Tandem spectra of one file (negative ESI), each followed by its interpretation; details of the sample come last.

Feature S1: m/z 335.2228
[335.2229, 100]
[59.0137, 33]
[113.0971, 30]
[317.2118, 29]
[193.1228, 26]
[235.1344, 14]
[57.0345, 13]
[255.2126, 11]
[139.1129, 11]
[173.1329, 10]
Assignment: Fragments: 113.0971 C7H13O-, 59.0137 C2H3O2-. The ion is C20H31O4-. Likely class: Fatty Acyls. Energy setting: 27.5.

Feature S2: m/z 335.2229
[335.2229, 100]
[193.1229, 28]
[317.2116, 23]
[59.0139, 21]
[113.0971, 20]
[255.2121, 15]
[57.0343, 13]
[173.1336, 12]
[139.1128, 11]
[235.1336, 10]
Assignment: The ion is C20H31O4-. Energy setting: 27.5.

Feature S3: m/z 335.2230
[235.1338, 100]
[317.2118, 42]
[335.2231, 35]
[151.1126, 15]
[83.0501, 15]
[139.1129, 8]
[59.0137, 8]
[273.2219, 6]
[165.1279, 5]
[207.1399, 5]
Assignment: Fragment formulas: 317.2118 C20H29O3-, 235.1338 C14H19O3-, 151.1126 C10H15O-, 139.1129 C9H15O-, 83.0501 C5H7O-, 59.0137 C2H3O2-. The ion is C20H31O4-. Energy setting: 27.5.

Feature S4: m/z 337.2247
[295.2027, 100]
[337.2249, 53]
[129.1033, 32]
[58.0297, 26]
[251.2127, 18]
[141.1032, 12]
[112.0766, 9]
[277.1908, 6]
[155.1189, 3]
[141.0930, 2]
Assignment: Fragments: 295.2027 C16H27N2O3-, 251.2127 C15H27N2O-, 141.1032 C7H13N2O-, 129.1033 C6H13N2O-, 112.0766 C6H10NO-, 58.0297 C2H4NO-. The ion is C17H29N4O3-. Energy setting: 27.5.

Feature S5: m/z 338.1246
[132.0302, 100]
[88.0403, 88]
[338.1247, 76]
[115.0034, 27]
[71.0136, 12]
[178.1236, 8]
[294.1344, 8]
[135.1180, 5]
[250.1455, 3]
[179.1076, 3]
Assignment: Peaks explained: 294.1344 C15H20NO5-, 178.1236 C11H16NO-, 132.0302 C4H6NO4-, 115.0034 C4H3O4-, 88.0403 C3H6NO2-, 71.0136 C3H3O2-. Ion C16H20NO7-, likely [M-H]- of C16H21NO7; structure open. Likely class: Carboxylic acids and derivatives. Energy setting: 27.5.

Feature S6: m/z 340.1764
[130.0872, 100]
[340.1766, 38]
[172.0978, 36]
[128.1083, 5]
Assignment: Assigned ions: 172.0978 C8H14NO3-, 130.0872 C6H12NO2-, 128.1083 C7H14NO-. The ion is C17H26NO6-. Energy setting: 27.5.

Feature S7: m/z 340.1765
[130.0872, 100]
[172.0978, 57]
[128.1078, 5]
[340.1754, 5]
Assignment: Main product ions: 172.0978 C8H14NO3-, 130.0872 C6H12NO2-, 128.1078 C7H14NO-. The ion is C17H26NO6-. Energy setting: 27.5.

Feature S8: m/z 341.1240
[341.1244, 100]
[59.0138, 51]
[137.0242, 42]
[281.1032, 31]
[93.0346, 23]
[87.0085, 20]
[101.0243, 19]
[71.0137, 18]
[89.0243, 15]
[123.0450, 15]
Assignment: Assigned ions: 281.1032 C14H17O6-, 137.0242 C7H5O3-, 101.0243 C4H5O3-, 93.0346 C6H5O-, 87.0085 C3H3O3-, 59.0138 C2H3O2-. The ion is C16H21O8-. Energy setting: 27.5.

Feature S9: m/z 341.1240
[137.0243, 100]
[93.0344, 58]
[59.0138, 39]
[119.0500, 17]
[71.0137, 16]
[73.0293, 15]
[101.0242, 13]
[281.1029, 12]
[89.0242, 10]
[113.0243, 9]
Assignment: Peaks explained: 137.0243 C7H5O3-, 93.0344 C6H5O-. The ion is C16H21O8-. Energy setting: 27.5.

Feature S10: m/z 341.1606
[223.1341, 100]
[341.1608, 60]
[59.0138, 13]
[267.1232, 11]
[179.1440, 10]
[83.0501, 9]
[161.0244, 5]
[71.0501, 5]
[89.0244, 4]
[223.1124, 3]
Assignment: Peaks explained: 223.1341 C13H19O3-, 59.0138 C2H3O2-. The ion is C17H25O7-. Energy setting: 27.5.

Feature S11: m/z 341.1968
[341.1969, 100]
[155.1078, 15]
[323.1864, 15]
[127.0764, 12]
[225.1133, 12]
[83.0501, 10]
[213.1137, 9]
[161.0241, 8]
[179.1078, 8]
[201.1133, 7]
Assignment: Assigned ions: 323.1864 C18H27O5-, 225.1133 C12H17O4-, 213.1137 C11H17O4-, 155.1078 C9H15O2-, 127.0764 C7H11O2-, 83.0501 C5H7O-. Ion C18H29O6-, likely [M-H]- of C18H30O6; structure open. Likely class: Fatty Acyls. Energy setting: 27.5.

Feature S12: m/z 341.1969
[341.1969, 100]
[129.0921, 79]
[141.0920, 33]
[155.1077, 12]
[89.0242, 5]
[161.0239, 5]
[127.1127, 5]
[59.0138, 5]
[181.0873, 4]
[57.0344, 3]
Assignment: Main product ions: 155.1077 C9H15O2-, 141.0920 C8H13O2-, 129.0921 C7H13O2-. The ion is C18H29O6-. Energy setting: 27.5.
Ranked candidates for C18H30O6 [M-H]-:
  O=C(O)CC=CCC1C(O)CC(O)C1CCC(=O)CCCCCO, p=17%
  2,3-Dinor-TXB2 (LMFA03030003), CCCCCC(O)C=CC1OC(O)CC(O)C1CC=CCC(=O)O, p=4%
  something else, p=79%

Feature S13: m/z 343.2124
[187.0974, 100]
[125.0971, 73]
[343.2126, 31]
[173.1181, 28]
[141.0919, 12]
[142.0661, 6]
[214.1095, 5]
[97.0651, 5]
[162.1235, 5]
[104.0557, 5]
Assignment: Main product ions: 187.0974 C9H15O4-, 125.0971 C8H13O-. Ion C18H31O6-, likely [M-H]- of C18H32O6; structure open. Energy setting: 27.5.

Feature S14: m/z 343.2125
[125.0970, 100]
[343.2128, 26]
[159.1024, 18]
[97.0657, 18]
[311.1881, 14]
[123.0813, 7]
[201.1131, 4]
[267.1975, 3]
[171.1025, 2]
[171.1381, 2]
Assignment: Main product ions: 311.1881 C17H27O5-, 201.1131 C10H17O4-, 159.1024 C8H15O3-, 125.0970 C8H13O-, 123.0813 C8H11O-, 97.0657 C6H9O-. Ion C18H31O6-, likely [M-H]- of C18H32O6; structure open. Energy setting: 27.5.
Ranked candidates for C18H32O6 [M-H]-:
  COC(=O)CCCCCCCC(=O)OCCCCCCCC(=O)O (in silico), p=20%
  something else, p=80%

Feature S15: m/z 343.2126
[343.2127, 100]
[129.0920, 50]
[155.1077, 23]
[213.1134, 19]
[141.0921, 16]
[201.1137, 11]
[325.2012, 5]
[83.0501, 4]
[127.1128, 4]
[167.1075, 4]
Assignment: Fragment formulas: 155.1077 C9H15O2-, 129.0920 C7H13O2-. The ion is C18H31O6-. Energy setting: 27.5.

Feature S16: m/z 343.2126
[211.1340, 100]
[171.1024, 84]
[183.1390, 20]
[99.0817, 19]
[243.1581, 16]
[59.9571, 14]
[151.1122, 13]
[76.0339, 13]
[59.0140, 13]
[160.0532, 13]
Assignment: Fragment formulas: 211.1340 C12H19O3-, 183.1390 C11H19O2-, 171.1024 C9H15O3-, 99.0817 C6H11O-. The ion is C18H31O6-. Energy setting: 27.5.

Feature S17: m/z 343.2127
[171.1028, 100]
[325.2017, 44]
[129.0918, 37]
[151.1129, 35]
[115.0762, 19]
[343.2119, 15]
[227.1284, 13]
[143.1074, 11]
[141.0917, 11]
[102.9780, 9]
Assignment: Main product ions: 325.2017 C18H29O5-, 227.1284 C12H19O4-, 171.1028 C9H15O3-, 151.1129 C10H15O-, 129.0918 C7H13O2-, 115.0762 C6H11O2-. The ion is C18H31O6-. Energy setting: 27.5.

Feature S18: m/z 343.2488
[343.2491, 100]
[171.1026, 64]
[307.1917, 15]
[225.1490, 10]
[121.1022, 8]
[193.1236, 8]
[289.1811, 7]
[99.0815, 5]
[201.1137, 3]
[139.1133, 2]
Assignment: Main product ions: 171.1026 C9H15O3-, 121.1022 C9H13-, 99.0815 C6H11O-. Ion C19H35O5-, likely [M-H]- of C19H36O5; structure open. Energy setting: 27.5.
Ranked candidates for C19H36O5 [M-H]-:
  9,13-dihydroxy-12-methoxyoctadec-10-enoic acid, CCCCCC(O)C(C=CC(O)CCCCCCCC(=O)O)OC, p=24%
  9,12-dihydroxy-13-methoxyoctadec-10-enoic acid, CCCCCC(OC)C(O)C=CC(O)CCCCCCCC(=O)O, p=4%
  something else, p=72%

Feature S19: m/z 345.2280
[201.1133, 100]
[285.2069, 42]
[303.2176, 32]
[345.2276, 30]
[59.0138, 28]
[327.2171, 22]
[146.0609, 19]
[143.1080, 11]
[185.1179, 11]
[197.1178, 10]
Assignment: Fragment formulas: 303.2176 C16H31O5-, 285.2069 C16H29O4-, 201.1133 C10H17O4-, 59.0138 C2H3O2-. The ion is C18H33O6-. Energy setting: 27.5.

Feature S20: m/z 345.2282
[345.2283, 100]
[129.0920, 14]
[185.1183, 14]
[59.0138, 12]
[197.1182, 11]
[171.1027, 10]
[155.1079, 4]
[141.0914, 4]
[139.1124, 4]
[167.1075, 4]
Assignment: Fragments: 197.1182 C11H17O3-, 185.1183 C10H17O3-, 171.1027 C9H15O3-, 155.1079 C9H15O2-, 129.0920 C7H13O2-, 59.0138 C2H3O2-. Ion C18H33O6-, likely [M-H]- of C18H34O6; structure open. Energy setting: 27.5.
Ranked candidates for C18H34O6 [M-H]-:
  CCCCCC(O)C(O)C1OC1C(O)CCCCCCCC(=O)O, p=16%
  9-(5-hexyldioxolan-3-yl)-9-hydroperoxynonanoic acid, CCCCCCC1CC(C(CCCCCCCC(=O)O)OO)OO1, p=6%
  CCCCCC(O)C(O)C(O)C1OC1CCCCCCCC(=O)O (in silico), p=5%
  something else, p=73%

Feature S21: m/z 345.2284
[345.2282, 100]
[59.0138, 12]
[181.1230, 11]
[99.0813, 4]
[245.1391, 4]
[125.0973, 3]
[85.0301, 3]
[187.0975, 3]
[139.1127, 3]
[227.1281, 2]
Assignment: Fragments: 245.1391 C12H21O5-, 181.1230 C11H17O2-, 99.0813 C6H11O-, 59.0138 C2H3O2-. The ion is C18H33O6-. Energy setting: 27.5.

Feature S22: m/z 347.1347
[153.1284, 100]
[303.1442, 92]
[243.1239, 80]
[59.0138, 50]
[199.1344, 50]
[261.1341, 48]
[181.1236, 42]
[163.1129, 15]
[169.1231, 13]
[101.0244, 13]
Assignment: Main product ions: 243.1239 C12H19O5-, 153.1284 C10H17O-, 59.0138 C2H3O2-. Ion C15H23O9-, likely [M-H]- of C15H24O9; structure open. Energy setting: 27.5.

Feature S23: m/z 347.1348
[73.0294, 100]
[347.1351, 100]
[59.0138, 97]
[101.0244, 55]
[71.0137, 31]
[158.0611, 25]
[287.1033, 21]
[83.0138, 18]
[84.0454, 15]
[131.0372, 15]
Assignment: Main product ions: 73.0294 C3H5O2-, 59.0138 C2H3O2-. Ion C15H23O9-, likely [M-H]- of C15H24O9; structure open. Energy setting: 27.5.

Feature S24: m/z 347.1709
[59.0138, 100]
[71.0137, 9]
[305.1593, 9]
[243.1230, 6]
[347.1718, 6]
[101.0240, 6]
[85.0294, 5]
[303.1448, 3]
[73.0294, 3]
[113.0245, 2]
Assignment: Fragment formulas: 101.0240 C4H5O3-, 71.0137 C3H3O2-, 59.0138 C2H3O2-. Ion C16H27O8-, likely [M-H]- of C16H28O8; structure open. Likely class: Fatty Acyls. Energy setting: 27.5.

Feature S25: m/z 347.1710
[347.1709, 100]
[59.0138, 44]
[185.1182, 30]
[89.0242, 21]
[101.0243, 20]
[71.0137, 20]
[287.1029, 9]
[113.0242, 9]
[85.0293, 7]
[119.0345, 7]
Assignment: Fragments: 185.1182 C10H17O3-, 89.0242 C3H5O3-, 59.0138 C2H3O2-. Ion C16H27O8-, likely [M-H]- of C16H28O8; structure open. Energy setting: 27.5.

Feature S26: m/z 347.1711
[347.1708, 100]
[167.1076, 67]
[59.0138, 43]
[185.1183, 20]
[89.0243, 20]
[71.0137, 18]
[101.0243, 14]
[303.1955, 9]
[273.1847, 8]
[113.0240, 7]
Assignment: Peaks explained: 185.1183 C10H17O3-, 167.1076 C10H15O2-, 101.0243 C4H5O3-, 89.0243 C3H5O3-, 71.0137 C3H3O2-, 59.0138 C2H3O2-. The ion is C16H27O8-. Energy setting: 27.5.

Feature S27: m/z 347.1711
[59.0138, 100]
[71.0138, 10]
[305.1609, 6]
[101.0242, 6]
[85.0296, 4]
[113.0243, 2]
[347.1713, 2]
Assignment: Assigned ions: 305.1609 C14H25O7-, 71.0138 C3H3O2-, 59.0138 C2H3O2-. The ion is C16H27O8-. Energy setting: 27.5.

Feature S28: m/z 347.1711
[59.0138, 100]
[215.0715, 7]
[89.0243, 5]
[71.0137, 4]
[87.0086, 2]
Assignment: Fragments: 215.0715 C13H11O3-, 89.0243 C3H5O3-, 59.0138 C2H3O2-. The ion is C16H27O8-. Likely class: Fatty Acyls. Energy setting: 27.5.

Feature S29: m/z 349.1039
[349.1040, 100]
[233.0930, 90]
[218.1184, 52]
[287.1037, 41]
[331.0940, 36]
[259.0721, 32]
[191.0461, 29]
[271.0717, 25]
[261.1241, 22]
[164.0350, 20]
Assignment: Assigned ions: 287.1037 C15H15N2O4-, 233.0930 C12H13N2O3-, 218.1184 C13H16NO2-. Ion C16H17N2O7-, likely [M-H]- of C16H18N2O7; structure open. Energy setting: 27.5.

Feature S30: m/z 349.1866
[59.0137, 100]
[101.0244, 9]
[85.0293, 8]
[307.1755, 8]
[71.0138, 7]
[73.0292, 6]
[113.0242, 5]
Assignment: Assigned ions: 101.0244 C4H5O3-, 85.0293 C4H5O2-, 59.0137 C2H3O2-. The ion is C16H29O8-. Energy setting: 27.5.

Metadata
Study organism: Selaginella moellendorffii
Instrument: Q Exactive
Dataset: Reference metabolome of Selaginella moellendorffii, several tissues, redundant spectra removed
